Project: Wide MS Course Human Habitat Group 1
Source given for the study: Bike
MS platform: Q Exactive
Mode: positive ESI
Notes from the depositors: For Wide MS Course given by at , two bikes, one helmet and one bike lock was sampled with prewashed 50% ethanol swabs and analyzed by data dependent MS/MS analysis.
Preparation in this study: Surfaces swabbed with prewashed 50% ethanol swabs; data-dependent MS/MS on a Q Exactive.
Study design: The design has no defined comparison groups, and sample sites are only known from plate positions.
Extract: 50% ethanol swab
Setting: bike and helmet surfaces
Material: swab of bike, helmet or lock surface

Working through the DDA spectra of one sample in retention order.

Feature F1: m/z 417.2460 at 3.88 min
81.071, 1 C6H9+ / 83.050, 1 C5H7O+ / 95.050, 1 C6H7O+ / 95.086, 1 C7H11+ / 99.044, 2 C5H7O2+ / 107.051, 1 / 107.086, 1 C8H11+ / 111.082, 1 / 125.096, 2 C8H13O+ / 163.075, 1 C10H11O2+ / 167.070, 20 C9H11O3+ / 168.076, 2 / 173.060, 4 C11H9O2+ / 181.049, 11 C9H9O4+ / 182.053, 1 / 189.115, 1 / 191.070, 5 C11H11O3+ / 201.111, 1 C10H17O4+ / 205.086, 1 C12H13O3+ / 213.115, 2 / 227.128, 2 C12H19O4+ / 233.081, 2 / 371.240, 5 C18H36NaO6+ (CH2O2 lost) / 372.243, 1 / 383.213, 1 / 387.143, 2 / 401.220, 1 / 417.246, 100 C19H38NaO8+ (precursor)
Result: Likely formula C19H38O8 ([M+Na]+, ion C19H38NaO8+). Another ion of the same compound would help confirm this. Confidence 0.90.

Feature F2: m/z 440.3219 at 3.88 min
81.070, 17 C6H9+ / 87.045, 70 C4H7O2+ / 89.060, 25 C4H9O2+ / 95.050, 7 C6H7O+ / 95.086, 6 C7H11+ / 97.065, 9 C6H9O+ / 99.045, 9 C5H7O2+ / 99.081, 35 C6H11O+ / 101.097, 11 C6H13O+ / 103.076, 8 C5H11O2+ / 107.086, 8 C8H11+ / 109.065, 6 C7H9O+ / 111.081, 5 C7H11O+ / 115.076, 31 C6H11O2+ / 117.091, 14 C6H13O2+ / 123.081, 5 C8H11O+ / 125.096, 7 C8H13O+ / 133.086, 23 C6H13O3+ / 133.101, 5 C10H13+ / 149.096, 5 C10H13O+ / 151.096, 6 C6H15O4+ / 157.122, 100 C9H17O2+ / 158.126, 12 / 175.133, 7 C9H19O3+ / 191.127, 7 C9H19O4+ / 209.138, 6 C9H21O5+ / 215.163, 7 / 423.294, 5 C21H43O8+ (NH3 lost)
Result: Likely formula C21H42O8 ([M+NH4]+, ion C21H46NO8+). Likely class: Organooxygen compounds. Confidence 0.94.
Structure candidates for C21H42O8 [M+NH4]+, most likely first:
  20% C=CCOCC(C)OCC(C)OCC(C)OCC(C)OCCOCCOCCO (in silico)
  80% something else

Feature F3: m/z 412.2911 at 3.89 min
87.045, 100 C4H7O2+ / 88.048, 5 / 98.985, 14 / 117.091, 10 C6H13O2+ / 174.992, 6
Result: Likely formula C19H38O8 ([M+NH4]+, ion C19H42NO8+). Confidence 0.90.
Structure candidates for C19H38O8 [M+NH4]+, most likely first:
  14% CC(O)COC(C)COC(C)COC(C)COC(C)COC(C)COC=O (in silico)
  6% CC(COC(C)COC(C)COC(C)COC(C)COC(C)CO)OC=O (in silico)
  80% something else

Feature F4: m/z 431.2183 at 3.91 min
106.065, 20 C7H8N+ / 132.044, 12 C8H6NO+ / 150.055, 100 C8H8NO2+ / 151.058, 9 / 305.113, 6 C15H17N2O5+
Result: Likely formula C23H30N2O6 ([M+H]+, ion C23H31N2O6+). Likely class: Benzene and substituted derivatives. Confidence 0.91.
Structure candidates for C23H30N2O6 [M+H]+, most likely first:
  11% O=C(Nc1ccc(Cc2ccc(NC(=O)OCCCCO)cc2)cc1)OCCCCO
  3% CC(C)(CO)OC(=O)Nc1ccc(Cc2ccc(NC(=O)OC(C)(C)CO)cc2)cc1 (in silico)
  86% something else

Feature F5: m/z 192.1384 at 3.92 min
91.055, 4 C7H7+ / 93.070, 5 C7H9+ (C5H9NO lost) / 100.076, 6 C5H10NO+ (C7H8 lost) / 105.070, 7 C8H9+ (C4H9NO lost) / 119.049, 100 C8H7O+ (C4H11N lost) / 120.053, 10 / 133.065, 8 C9H9O+ (C3H9N lost) / 133.101, 6 C10H13+ (C2H5NO lost) / 135.117, 8 C10H15+ (C2H3NO lost) / 147.117, 5 C11H15+ (CH3NO lost) / 161.060, 12 / 192.138, 83 C12H18NO+ (precursor)
Result: The ion is C12H18NO+. Confidence 1.00.

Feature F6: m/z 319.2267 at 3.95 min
81.071, 31 C6H9+ / 85.065, 20 C5H9O+ / 91.056, 30 / 93.071, 26 / 95.087, 37 / 101.060, 21 C5H9O2+ / 107.086, 32 C8H11+ / 109.102, 39 C8H13+ / 111.044, 34 C6H7O2+ / 119.086, 20 C9H11+ / 121.103, 31 / 123.081, 20 C8H11O+ / 123.117, 24 C9H15+ / 129.055, 30 C6H9O3+ / 133.101, 23 C10H13+ / 139.112, 39 C9H15O+ / 145.101, 19 C11H13+ / 147.119, 30 / 149.096, 24 C10H13O+ / 151.114, 20 / 157.124, 28 / 173.133, 19 C13H17+ / 199.148, 20 C15H19+ / 203.179, 27 C15H23+ / 255.211, 50 C19H27+ (CH2O2 + H2O lost) / 273.221, 100 C19H29O+ (CH2O2 lost) / 274.229, 25 C19H30O+• / 301.221, 36
Result: The ion is C20H31O3+. Confidence 1.00.

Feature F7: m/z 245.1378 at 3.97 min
79.055, 7 C6H7+ / 81.070, 11 C6H9+ / 83.086, 21 C6H11+ / 93.070, 5 C7H9+ / 97.102, 78 C7H13+ / 98.105, 7 / 107.086, 21 C8H11+ / 109.102, 6 C8H13+ / 124.087, 18 / 125.096, 100 C8H13O+ / 126.100, 11 / 135.081, 12 C9H11O+ / 143.107, 5 / 153.091, 8 C9H13O2+ (C3H8O3 lost) / 171.102, 17 C9H15O3+ (C3H6O2 lost) / 183.174, 17 / 184.178, 4 / 189.112, 84 C9H17O4+ (C3H4O lost) / 190.116, 11 / 227.127, 11 / 245.138, 74 C12H21O5+ (precursor)
Result: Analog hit: Diethyl 2-methyl-3-oxosuccinate | CCOC(=O)C(=O)C(C)C(=O)OCC | [M+H]+ | delta +42.0470 | +C3H6. Likely C12H20O5, observed as [M+H]+. The link is tentative.

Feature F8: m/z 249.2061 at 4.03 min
81.070, 11 C6H9+ / 93.070, 14 C7H9+ / 95.051, 9 / 95.086, 13 C7H11+ / 97.102, 15 C7H13+ / 98.985, 38 / 99.044, 10 C5H7O2+ / 99.081, 10 C6H11O+ / 105.070, 10 C8H9+ / 107.087, 13 / 109.065, 12 C7H9O+ / 109.102, 9 C8H13+ / 115.112, 100 C7H15O+ / 116.115, 9 / 117.091, 59 C6H13O2+ / 119.086, 9 C9H11+ / 121.101, 10 C9H13+ / 123.081, 11 C8H11O+ / 125.097, 9 C8H13O+ / 133.101, 11 C10H13+ / 135.081, 9 / 145.101, 10 / 147.117, 10 C11H15+ / 149.096, 8 / 173.096, 8 / 173.154, 58 C10H21O2+ (C3H8O2 lost) / 175.112, 8 / 233.157, 11
Result: Likely formula C13H28O4 ([M+H]+, ion C13H29O4+). Likely class: Organooxygen compounds. Confidence 0.93.

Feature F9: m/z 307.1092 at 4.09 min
251.047, 100 C12H12O4P+ (C4H8 lost) / 252.050, 16 / 307.109, 10 C16H20O4P+ (precursor)
Result: Likely formula C16H19O4P ([M+H]+, ion C16H20O4P+). Likely class: Organic phosphoric acids and derivatives. Confidence 0.97.
Structure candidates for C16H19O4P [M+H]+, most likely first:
  37% butyl diphenyl phosphate, CCCCOP(=O)(Oc1ccccc1)Oc1ccccc1
  6% butan-2-yl diphenyl phosphate, CCC(C)OP(=O)(Oc1ccccc1)Oc1ccccc1
  57% something else

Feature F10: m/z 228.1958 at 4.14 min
81.034, 8 C5H5O+ / 81.070, 43 C6H9+ / 83.086, 48 C6H11+ / 93.070, 14 C7H9+ / 95.086, 100 C7H11+ / 96.089, 10 / 97.065, 10 C6H9O+ / 97.102, 30 C7H13+ / 105.070, 9 C8H9+ / 107.086, 11 C8H11+ / 109.102, 85 C8H13+ / 110.105, 8 / 111.081, 15 C7H11O+ / 119.086, 22 C9H11+ / 123.081, 10 C8H11O+ / 123.117, 11 C9H15+ / 133.101, 23 C10H13+ (C3H13NO2 lost) / 137.096, 11 / 147.117, 13 C11H15+ (C2H11NO2 lost) / 149.133, 8 C11H17+ (C2H9NO2 lost) / 151.148, 12 C11H19+ (C2H7NO2 lost) / 175.148, 69 C13H19+ (2 H2O + NH3 lost) / 176.152, 12 / 193.122, 15 / 193.159, 31 C13H21O+ (H2O + NH3 lost) / 211.133, 14 / 211.168, 10 / 228.196, 15 C13H26NO2+ (precursor)
Result: The ion is C13H26NO2+. Likely class: Fatty Acyls. Confidence 1.00.

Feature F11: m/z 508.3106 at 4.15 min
81.071, 9 C6H9+ / 83.050, 10 C5H7O+ / 87.045, 14 C4H7O2+ / 89.060, 15 C4H9O2+ / 93.070, 13 C7H9+ / 95.086, 10 C7H11+ / 99.044, 14 C5H7O2+ / 101.060, 29 C5H9O2+ / 107.086, 16 C8H11+ / 109.065, 11 C7H9O+ / 109.101, 10 C8H13+ / 111.044, 48 C6H7O2+ / 121.102, 10 C9H13+ / 123.081, 10 C8H11O+ / 125.096, 20 C8H13O+ / 129.055, 60 C6H9O3+ / 133.101, 9 C10H13+ / 147.065, 45 C6H11O4+ / 149.096, 10 C10H13O+ / 153.091, 9 C9H13O2+ / 163.112, 9 C11H15O+ / 183.102, 20 C10H15O3+ / 189.114, 8 / 201.112, 100 C10H17O4+ / 202.116, 11 / 227.127, 13 / 329.160, 19 / 401.217, 12
Result: Likely formula C24H42O10 ([M+NH4]+, ion C24H46NO10+). Confidence 0.95.
Structure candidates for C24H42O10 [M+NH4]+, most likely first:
  16% O=C(CCCCC(=O)OCCCCOC(=O)CCCCC(=O)OCCCCO)OCCCCO
  84% something else

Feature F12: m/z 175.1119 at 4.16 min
91.055, 11 C7H7+ (C5H8O lost) / 93.070, 4 C7H9+ (C5H6O lost) / 105.070, 26 C8H9+ (C4H6O lost) / 107.086, 6 C8H11+ (C4H4O lost) / 117.070, 9 C9H9+ (C3H6O lost) / 119.086, 30 C9H11+ (C3H4O lost) / 121.101, 12 C9H13+ (C3H2O lost) / 132.094, 11 C10H12+• / 133.102, 7 C10H13+ (C2H2O lost) / 142.046, 4 / 147.117, 100 C11H15+ (CO lost) / 148.120, 15 / 157.101, 5 C12H13+ (H2O lost) / 160.088, 5 / 175.112, 98 C12H15O+ (precursor)
Result: The ion is C12H15O+. Confidence 1.00.

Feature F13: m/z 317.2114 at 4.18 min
81.071, 4 / 83.086, 5 C6H11+ / 93.070, 6 C7H9+ / 95.086, 6 C7H11+ / 97.103, 3 / 107.087, 5 / 109.102, 5 C8H13+ / 111.081, 5 C7H11O+ / 121.101, 4 C9H13+ / 123.117, 9 C9H15+ / 125.096, 5 C8H13O+ / 133.101, 3 C10H13+ / 147.117, 4 C11H15+ / 149.096, 9 C10H13O+ / 153.091, 4 C9H13O2+ / 163.112, 4 C11H15O+ / 175.099, 5 / 175.114, 7 / 189.130, 4 / 197.132, 5 C15H17+ / 211.148, 6 C16H19+ / 215.143, 14 C15H19O+ / 243.210, 5 C18H27+ (C2H2O3 lost) / 253.195, 12 C19H25+ (CH2O2 + H2O lost) / 271.205, 30 C19H27O+ (CH2O2 lost) / 272.209, 7 / 299.200, 6 / 317.211, 100 C20H29O3+ (precursor)
Result: The ion is C20H29O3+. Likely class: Prenol lipids. Confidence 1.00.

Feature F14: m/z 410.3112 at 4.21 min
81.070, 15 C6H9+ / 85.065, 5 C5H9O+ / 87.045, 5 C4H7O2+ / 89.060, 9 C4H9O2+ / 93.070, 6 C7H9+ / 95.086, 7 C7H11+ / 97.065, 9 C6H9O+ / 99.045, 8 C5H7O2+ / 99.081, 36 C6H11O+ / 101.060, 6 C5H9O2+ / 101.096, 11 C6H13O+ / 103.076, 8 C5H11O2+ / 107.086, 8 C8H11+ / 109.065, 6 C7H9O+ / 109.102, 5 C8H13+ / 115.076, 34 C6H11O2+ / 117.091, 13 C6H13O2+ / 121.101, 5 C9H13+ / 123.081, 6 C8H11O+ / 125.096, 8 C8H13O+ / 133.086, 6 C6H13O3+ / 133.101, 5 C10H13+ / 135.080, 5 C9H11O+ / 157.122, 100 C9H17O2+ / 158.126, 11 / 175.133, 5 C9H19O3+ / 215.164, 7 C12H23O3+ / 393.284, 15 C20H41O7+ (NH3 lost)
Result: Level 4: C20H40O7 | [M+NH4]+.

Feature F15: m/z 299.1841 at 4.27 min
79.055, 5 C6H7+ / 81.070, 11 C6H9+ / 83.050, 23 C5H7O+ / 83.086, 7 C6H11+ / 93.070, 12 C7H9+ / 95.086, 13 C7H11+ / 97.065, 13 C6H9O+ / 101.060, 88 C5H9O2+ / 102.063, 6 / 107.086, 14 C8H11+ / 109.102, 10 C8H13+ / 111.044, 100 C6H7O2+ / 111.081, 5 C7H11O+ / 111.117, 4 C8H15+ / 112.048, 8 / 129.055, 59 C6H9O3+ / 130.058, 5 / 135.117, 40 C10H15+ / 136.120, 5 / 143.118, 6 / 147.065, 28 C6H11O4+ / 153.127, 44 C10H17O+ / 154.131, 6 / 171.138, 10 C10H19O2+ / 226.216, 22 / 256.191, 5 / 281.174, 4 C16H25O4+ (H2O lost) / 299.182, 9
Result: The ion is C16H27O5+. Confidence 1.00.

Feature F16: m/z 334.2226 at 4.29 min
81.070, 12 C6H9+ / 83.050, 12 C5H7O+ / 85.066, 6 / 93.070, 14 C7H9+ / 95.087, 16 / 97.065, 12 C6H9O+ / 101.060, 66 C5H9O2+ / 107.086, 15 C8H11+ / 109.102, 12 C8H13+ / 111.044, 100 C6H7O2+ / 111.081, 7 C7H11O+ / 119.086, 7 C9H11+ / 121.101, 7 C9H13+ / 123.081, 7 C8H11O+ / 125.096, 8 C8H13O+ / 127.112, 15 C8H15O+ / 129.055, 77 C6H9O3+ / 135.117, 44 C10H15+ / 147.065, 55 C6H11O4+ / 151.114, 7 / 153.127, 67 C10H17O+ / 154.133, 10 / 171.138, 65 C10H19O2+ / 172.144, 8 / 271.205, 13 / 281.175, 27 C16H25O4+ (2 H2O + NH3 lost) / 299.185, 34 C16H27O5+ (H2O + NH3 lost) / 317.200, 9
Result: Likely formula C16H28O6 ([M+NH4]+, ion C16H32NO6+). Confidence 0.98.
Structure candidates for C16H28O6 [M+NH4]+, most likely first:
  17% O=C(O)CCCCCCCCCOC(=O)CCCCC(=O)O (in silico)
  83% something else

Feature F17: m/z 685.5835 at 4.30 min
240.232, 100 C15H30NO+ / 241.235, 17 / 343.295, 13 C19H39N2O3+
Result: The ion is C38H77N4O6+. Confidence 0.97.
Structure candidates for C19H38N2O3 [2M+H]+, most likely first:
  30% Lauramidopropyl betaine, CCCCCCCCCCCC(=O)NCCC[N+](C)(C)CC(=O)[O-]
  70% something else

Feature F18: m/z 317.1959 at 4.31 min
81.070, 8 C6H9+ / 83.050, 17 C5H7O+ / 83.086, 4 C6H11+ / 93.070, 11 C7H9+ / 95.086, 10 C7H11+ / 97.065, 11 C6H9O+ / 101.060, 78 C5H9O2+ / 102.063, 6 / 107.086, 12 C8H11+ / 109.102, 7 C8H13+ / 111.044, 100 C6H7O2+ / 111.081, 6 C7H11O+ / 112.048, 7 / 129.055, 77 C6H9O3+ / 130.058, 6 / 135.117, 42 C10H15+ / 136.120, 6 / 147.065, 50 C6H11O4+ / 148.068, 5 / 153.127, 63 C10H17O+ / 154.131, 9 / 171.138, 40 C10H19O2+ / 172.141, 5 / 186.112, 5 / 281.174, 16 C16H25O4+ (2 H2O lost) / 299.185, 7 C16H27O5+ (H2O lost)
Result: Likely formula C16H28O6 ([M+H]+, ion C16H29O6+). Confidence 0.97.

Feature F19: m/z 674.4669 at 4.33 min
81.070, 13 C6H9+ / 83.051, 5 / 83.087, 5 / 87.045, 12 C4H7O2+ / 89.060, 43 C4H9O2+ / 93.071, 4 / 95.086, 5 C7H11+ / 97.065, 11 C6H9O+ / 97.102, 6 C7H13+ / 99.081, 41 C6H11O+ / 101.097, 10 C6H13O+ / 107.086, 7 C8H11+ / 109.101, 5 C8H13+ / 111.082, 4 / 115.076, 29 C6H11O2+ / 117.091, 7 C6H13O2+ / 123.081, 6 C8H11O+ / 125.096, 10 C8H13O+ / 133.086, 35 C6H13O3+ / 157.122, 100 C9H17O2+ / 158.126, 11 / 175.135, 4 / 177.115, 8 / 189.115, 7 / 215.164, 11 C12H23O3+ / 227.127, 13 C12H19O4+ / 327.202, 9 C14H31O8+ / 447.347, 5
Result: Likely formula C32H64O13 ([M+NH4]+, ion C32H68NO13+). Likely class: Organooxygen compounds. Confidence 0.98.
Structure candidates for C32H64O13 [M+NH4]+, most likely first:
  10% C=CCOCC(C)OCC(C)OCC(C)OCC(C)OCC(C)OCCOCCOCCOCCOCCOCCOCCO (in silico)
  90% something else

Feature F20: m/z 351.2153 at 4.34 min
81.070, 10 C6H9+ / 93.070, 13 C7H9+ / 95.086, 14 C7H11+ / 99.044, 9 C5H7O2+ / 101.060, 9 C5H9O2+ / 107.086, 54 C8H11+ / 109.101, 11 C8H13+ / 121.101, 14 C9H13+ / 125.098, 9 / 133.103, 9 / 139.114, 15 / 145.101, 9 C11H13+ / 149.096, 12 C10H13O+ / 159.117, 13 C12H15+ / 167.107, 83 C10H15O2+ / 168.112, 10 / 173.132, 20 C13H17+ / 241.195, 14 C18H25+ / 243.211, 35 C18H27+ / 244.214, 10 / 259.205, 10 C18H27O+ (C2H4O4 lost) / 287.200, 100 C19H27O2+ (CH2O2 + H2O lost) / 288.204, 28 / 289.215, 12 / 305.216, 12 / 333.206, 63 C20H29O4+ (H2O lost) / 334.209, 19 / 351.220, 24 C20H31O5+ (precursor)
Result: Likely formula C20H30O5 ([M+H]+, ion C20H31O5+). Confidence 0.92.

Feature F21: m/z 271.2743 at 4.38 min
95.086, 4 C7H11+ / 240.232, 100 C15H30NO+ (CH5N lost) / 241.235, 21 / 254.248, 13 C16H32NO+ (NH3 lost) / 271.274, 36 C16H35N2O+ (precursor)
Result: Likely formula C16H34N2O ([M+H]+, ion C16H35N2O+). Confidence 0.99.
Structure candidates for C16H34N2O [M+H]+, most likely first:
  25% N-[3-(methylamino)propyl]dodecanamide, CCCCCCCCCCCC(=O)NCCCNC
  75% something else

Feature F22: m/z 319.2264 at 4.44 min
81.070, 10 C6H9+ / 93.070, 9 C7H9+ / 95.086, 9 C7H11+ / 105.070, 9 C8H9+ / 107.086, 11 C8H11+ / 109.101, 33 C8H13+ / 123.117, 28 C9H15+ / 133.101, 15 C10H13+ / 147.117, 22 C11H15+ / 149.096, 10 C10H13O+ / 151.112, 27 C10H15O+ / 159.117, 9 C12H15+ / 163.112, 12 C11H15O+ / 171.117, 7 C13H15+ / 173.132, 9 C13H17+ / 193.122, 17 C12H17O2+ / 199.148, 17 C15H19+ / 217.123, 7 C14H17O2+ / 217.158, 8 C15H21O+ / 245.226, 10 C18H29+ (C2H2O3 lost) / 255.211, 65 C19H27+ (CH2O2 + H2O lost) / 256.214, 15 / 263.164, 8 C16H23O3+ (C4H8 lost) / 273.221, 100 C19H29O+ (CH2O2 lost) / 274.224, 27 / 301.216, 41 C20H29O2+ (H2O lost) / 302.219, 12 / 319.226, 49 C20H31O3+ (precursor)
Result: The ion is C20H31O3+. Likely class: Prenol lipids. Confidence 1.00.
